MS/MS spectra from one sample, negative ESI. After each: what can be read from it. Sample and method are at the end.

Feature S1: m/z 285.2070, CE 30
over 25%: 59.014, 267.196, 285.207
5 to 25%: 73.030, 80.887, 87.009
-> Ion formula C16H29O4-; adduct and structure open. Eluted at 13.0 min.
Peak formulas, by exact mass: 59.014 = C2H3O2-; 73.030 = C3H5O2-; 87.009 = C3H3O3- (loss of C13H26O); 267.196 = C16H27O3- (loss of H2O); 285.207 = C16H29O4- precursor

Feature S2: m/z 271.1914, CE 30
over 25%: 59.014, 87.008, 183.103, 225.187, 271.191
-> Ion formula C15H27O4-; adduct and structure open. Eluted at 13.0 min.
Peak formulas, by exact mass: 59.014 = C2H3O2-; 87.008 = C3H3O3- (loss of C12H24O); 183.103 = C10H15O3- (loss of C5H12O); 271.191 = C15H27O4- precursor

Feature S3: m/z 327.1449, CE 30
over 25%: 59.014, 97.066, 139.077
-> Ion formula C16H23O7-; adduct and structure open. Eluted at 13.0 min.
Peak formulas, by exact mass: 59.014 = C2H3O2-; 97.066 = C6H9O-; 139.077 = C8H11O2- (loss of C8H12O5)

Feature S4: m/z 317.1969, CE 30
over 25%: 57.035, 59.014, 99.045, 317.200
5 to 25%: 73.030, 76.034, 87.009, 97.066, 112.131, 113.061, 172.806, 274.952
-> Ion formula C16H29O6-; adduct and structure open. Eluted at 13.0 min.
Peak formulas, by exact mass: 57.035 = C3H5O-; 59.014 = C2H3O2-; 73.030 = C3H5O2-; 87.009 = C3H3O3-; 97.066 = C6H9O-; 99.045 = C5H7O2-; 113.061 = C6H9O2-; 317.200 = C16H29O6- precursor

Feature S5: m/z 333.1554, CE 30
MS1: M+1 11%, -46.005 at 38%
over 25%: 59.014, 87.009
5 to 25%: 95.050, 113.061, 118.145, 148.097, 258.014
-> Ion formula C15H25O8-; adduct and structure open. Eluted at 13.0 min.
Peak formulas, by exact mass: 59.014 = C2H3O2-; 87.009 = C3H3O3-; 95.050 = C6H7O-; 113.061 = C6H9O2-

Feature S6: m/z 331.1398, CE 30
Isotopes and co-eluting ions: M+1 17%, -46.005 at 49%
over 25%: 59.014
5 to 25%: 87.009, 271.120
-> Ion formula C15H23O8-; adduct and structure open. Eluted at 13.0 min.
Peak formulas, by exact mass: 59.014 = C2H3O2-; 87.009 = C3H3O3-; 271.120 = C13H19O6- (loss of C2H4O2)

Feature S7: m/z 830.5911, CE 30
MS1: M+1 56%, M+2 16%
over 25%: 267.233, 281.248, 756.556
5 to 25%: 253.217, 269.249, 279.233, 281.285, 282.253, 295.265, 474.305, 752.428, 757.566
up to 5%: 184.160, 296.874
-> PC 17:1_18:1, C43H82NO8P, [M+CH3COO]-; phosphatidylcholine by its class-specific fragments. Eluted at 13.0 min.
Peak formulas, by exact mass: 253.217 = C16H29O2-; 267.233 = C17H31O2-; 269.249 = C17H33O2-; 279.233 = C18H31O2-; 281.248 = C18H33O2-; 281.285 = C19H37O-; 295.265 = C19H35O2-; 756.556 = C42H79NO8P- (loss of C3H6O2)

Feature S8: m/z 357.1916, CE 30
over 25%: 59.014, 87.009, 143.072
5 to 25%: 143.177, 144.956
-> Ion formula C18H29O7-; adduct and structure open. Eluted at 13.0 min.
Peak formulas, by exact mass: 59.014 = C2H3O2-; 87.009 = C3H3O3-; 143.072 = C7H11O3-

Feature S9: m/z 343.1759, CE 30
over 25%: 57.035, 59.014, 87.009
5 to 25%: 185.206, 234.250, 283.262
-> Ion formula C17H27O7-; adduct and structure open. Eluted at 13.0 min.
Peak formulas, by exact mass: 57.035 = C3H5O-; 59.014 = C2H3O2-; 87.009 = C3H3O3-

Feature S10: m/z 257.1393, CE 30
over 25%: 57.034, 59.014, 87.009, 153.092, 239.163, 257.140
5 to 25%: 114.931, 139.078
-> Ion formula C13H21O5-; adduct and structure open. Eluted at 13.0 min.
Peak formulas, by exact mass: 57.034 = C3H5O-; 59.014 = C2H3O2- (loss of C11H18O3); 87.009 = C3H3O3- (loss of C10H18O2); 153.092 = C9H13O2- (loss of C4H8O3); 257.140 = C13H21O5- precursor

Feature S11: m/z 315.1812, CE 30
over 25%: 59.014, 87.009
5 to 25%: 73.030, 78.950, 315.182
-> Ion formula C16H27O6-; adduct and structure open. Eluted at 13.0 min.
Peak formulas, by exact mass: 59.014 = C2H3O2-; 73.030 = C3H5O2-; 87.009 = C3H3O3-; 315.182 = C16H27O6- precursor

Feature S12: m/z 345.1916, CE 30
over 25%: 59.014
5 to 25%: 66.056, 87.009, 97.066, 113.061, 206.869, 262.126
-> Ion formula C17H29O7-; adduct and structure open. Eluted at 13.0 min.
Peak formulas, by exact mass: 59.014 = C2H3O2-; 87.009 = C3H3O3-; 97.066 = C6H9O-; 113.061 = C6H9O2-

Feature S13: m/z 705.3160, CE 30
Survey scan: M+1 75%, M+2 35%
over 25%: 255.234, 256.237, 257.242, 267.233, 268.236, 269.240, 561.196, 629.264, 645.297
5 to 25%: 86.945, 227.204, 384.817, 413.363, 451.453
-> Not annotated. Eluted at 13.0 min.

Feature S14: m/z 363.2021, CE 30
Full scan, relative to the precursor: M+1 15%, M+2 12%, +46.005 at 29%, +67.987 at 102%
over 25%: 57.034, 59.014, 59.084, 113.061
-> Ion formula C17H31O8-; adduct and structure open. Eluted at 13.0 min.
Peak formulas, by exact mass: 57.034 = C3H5O-; 59.014 = C2H3O2-; 113.061 = C6H9O2-

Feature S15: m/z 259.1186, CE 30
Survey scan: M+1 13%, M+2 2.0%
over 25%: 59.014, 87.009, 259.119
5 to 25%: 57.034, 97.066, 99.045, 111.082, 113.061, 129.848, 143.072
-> Ion formula C12H19O6-; adduct and structure open. Eluted at 13.0 min.
Peak formulas, by exact mass: 57.034 = C3H5O-; 59.014 = C2H3O2-; 87.009 = C3H3O3- (loss of C9H16O3); 97.066 = C6H9O- (loss of C6H10O5); 99.045 = C5H7O2- (loss of C7H12O4); 111.082 = C7H11O- (loss of C5H8O5); 113.061 = C6H9O2- (loss of C6H10O4); 143.072 = C7H11O3- (loss of C5H8O3); 259.119 = C12H19O6- precursor

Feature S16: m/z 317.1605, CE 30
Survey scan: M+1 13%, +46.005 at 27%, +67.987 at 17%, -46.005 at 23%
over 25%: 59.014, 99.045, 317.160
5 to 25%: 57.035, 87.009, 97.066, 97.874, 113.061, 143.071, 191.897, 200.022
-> Ion formula C15H25O7-; adduct and structure open. Eluted at 13.0 min.
Peak formulas, by exact mass: 57.035 = C3H5O-; 59.014 = C2H3O2-; 87.009 = C3H3O3-; 97.066 = C6H9O-; 99.045 = C5H7O2-; 113.061 = C6H9O2-; 143.071 = C7H11O3- (loss of C8H14O4); 317.160 = C15H25O7- precursor

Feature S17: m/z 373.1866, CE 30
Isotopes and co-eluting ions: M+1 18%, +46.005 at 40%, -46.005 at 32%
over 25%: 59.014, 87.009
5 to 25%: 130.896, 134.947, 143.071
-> Ion formula C18H29O8-; adduct and structure open. Eluted at 13.0 min.
Peak formulas, by exact mass: 59.014 = C2H3O2-; 87.009 = C3H3O3-; 143.071 = C7H11O3-

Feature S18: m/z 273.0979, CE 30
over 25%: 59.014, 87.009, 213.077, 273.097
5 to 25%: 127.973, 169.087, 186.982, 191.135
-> Ion formula C12H17O7-; adduct and structure open. Eluted at 13.0 min.
Peak formulas, by exact mass: 59.014 = C2H3O2-; 87.009 = C3H3O3- (loss of C9H14O4); 169.087 = C9H13O3- (loss of C3H4O4); 213.077 = C10H13O5- (loss of C2H4O2); 273.097 = C12H17O7- precursor

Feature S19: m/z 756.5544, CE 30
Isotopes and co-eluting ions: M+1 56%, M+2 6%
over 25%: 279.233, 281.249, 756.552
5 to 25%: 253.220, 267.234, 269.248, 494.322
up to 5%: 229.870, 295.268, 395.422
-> C42H79NO8P-; most likely C42H80NO8P as [M-H]-. No structure assigned. Likely class: Glycerophospholipids. Eluted at 13.0 min.
Peak formulas, by exact mass: 267.234 = C17H31O2-; 269.248 = C17H33O2-; 279.233 = C18H31O2-; 281.249 = C18H33O2-; 756.552 = C42H79NO8P- precursor

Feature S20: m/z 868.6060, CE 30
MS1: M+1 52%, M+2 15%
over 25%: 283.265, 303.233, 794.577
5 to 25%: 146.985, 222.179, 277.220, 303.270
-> C48H87NO10P-; most likely C46H84NO8P as [M+CH3COO]-. No structure assigned. Likely class: Glycerophospholipids. Eluted at 13.0 min.
Peak formulas, by exact mass: 146.985 = C4H4O4P-; 283.265 = C18H35O2-; 303.233 = C20H31O2-

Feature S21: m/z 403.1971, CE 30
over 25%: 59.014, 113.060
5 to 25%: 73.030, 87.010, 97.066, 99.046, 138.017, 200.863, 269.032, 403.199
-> Ion formula C19H31O9-; adduct and structure open. Eluted at 13.0 min.
Peak formulas, by exact mass: 59.014 = C2H3O2-; 73.030 = C3H5O2-; 87.010 = C3H3O3-; 97.066 = C6H9O-; 99.046 = C5H7O2-; 113.060 = C6H9O2-; 403.199 = C19H31O9- precursor

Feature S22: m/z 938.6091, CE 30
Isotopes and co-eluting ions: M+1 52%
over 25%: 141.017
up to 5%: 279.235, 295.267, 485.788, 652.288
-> Unassigned. Eluted at 13.0 min.

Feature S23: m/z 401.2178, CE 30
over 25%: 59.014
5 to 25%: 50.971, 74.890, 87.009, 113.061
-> Ion formula C20H33O8-; adduct and structure open. Eluted at 13.0 min.
Peak formulas, by exact mass: 59.014 = C2H3O2-; 87.009 = C3H3O3-; 113.061 = C6H9O2-

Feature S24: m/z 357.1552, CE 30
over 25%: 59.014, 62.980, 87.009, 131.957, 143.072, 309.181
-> Ion formula C17H25O8-; adduct and structure open. Eluted at 13.0 min.
Peak formulas, by exact mass: 59.014 = C2H3O2-; 87.009 = C3H3O3-; 143.072 = C7H11O3-

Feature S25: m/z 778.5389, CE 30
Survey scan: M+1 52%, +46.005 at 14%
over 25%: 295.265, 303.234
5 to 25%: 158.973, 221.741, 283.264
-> C44H77NO8P-; most likely C44H78NO8P as [M-H]-. No structure assigned. Likely class: Glycerophospholipids. Eluted at 13.0 min.
Peak formulas, by exact mass: 283.264 = C18H35O2-; 303.234 = C20H31O2-

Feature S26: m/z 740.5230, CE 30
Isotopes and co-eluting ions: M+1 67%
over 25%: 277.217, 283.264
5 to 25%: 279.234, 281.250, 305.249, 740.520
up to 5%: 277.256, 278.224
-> C41H75NO8P-; most likely C41H76NO8P as [M-H]-. No structure assigned. Likely class: Glycerophospholipids. Eluted at 13.0 min.
Peak formulas, by exact mass: 277.217 = C18H29O2-; 283.264 = C18H35O2-; 305.249 = C20H33O2-; 740.520 = C41H75NO8P- precursor

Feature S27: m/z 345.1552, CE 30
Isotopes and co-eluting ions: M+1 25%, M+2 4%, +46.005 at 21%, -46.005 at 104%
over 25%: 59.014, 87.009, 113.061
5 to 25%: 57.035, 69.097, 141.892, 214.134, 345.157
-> Ion formula C16H25O8-; adduct and structure open. Eluted at 13.0 min.
Peak formulas, by exact mass: 57.035 = C3H5O-; 59.014 = C2H3O2-; 87.009 = C3H3O3-; 113.061 = C6H9O2-; 345.157 = C16H25O8- precursor

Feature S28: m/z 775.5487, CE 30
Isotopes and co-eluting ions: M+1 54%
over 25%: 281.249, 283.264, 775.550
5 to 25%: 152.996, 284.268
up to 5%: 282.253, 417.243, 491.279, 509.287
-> Lipid: PG 18:0_18:1 (C42H81O10P, [M-H]-). Eluted at 13.0 min.
Peak formulas, by exact mass: 152.996 = C3H6O5P-; 281.249 = C18H33O2-; 283.264 = C18H35O2-; 775.550 = C42H80O10P- precursor

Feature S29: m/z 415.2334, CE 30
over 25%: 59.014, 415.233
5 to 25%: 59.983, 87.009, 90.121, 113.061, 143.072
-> Ion formula C21H35O8-; adduct and structure open. Eluted at 13.0 min.
Peak formulas, by exact mass: 59.014 = C2H3O2-; 87.009 = C3H3O3-; 113.061 = C6H9O2-; 143.072 = C7H11O3-; 415.233 = C21H35O8- precursor

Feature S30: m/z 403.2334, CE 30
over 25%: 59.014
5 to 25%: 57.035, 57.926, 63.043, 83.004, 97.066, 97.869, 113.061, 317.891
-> Ion formula C20H35O8-; adduct and structure open. Eluted at 13.0 min.
Peak formulas, by exact mass: 57.035 = C3H5O-; 59.014 = C2H3O2-; 97.066 = C6H9O-; 113.061 = C6H9O2-

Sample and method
Organism: Caenorhabditis elegans
Instrument: Thermo Orbitrap ID-X Tribrid
Medium: NGM plates with OP50, 51 mM NaCl
Genotype: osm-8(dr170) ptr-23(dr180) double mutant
Time: day 1 adult
Method: negative mode lipidomics, C18
Material: whole worms (day 1 adults)
Run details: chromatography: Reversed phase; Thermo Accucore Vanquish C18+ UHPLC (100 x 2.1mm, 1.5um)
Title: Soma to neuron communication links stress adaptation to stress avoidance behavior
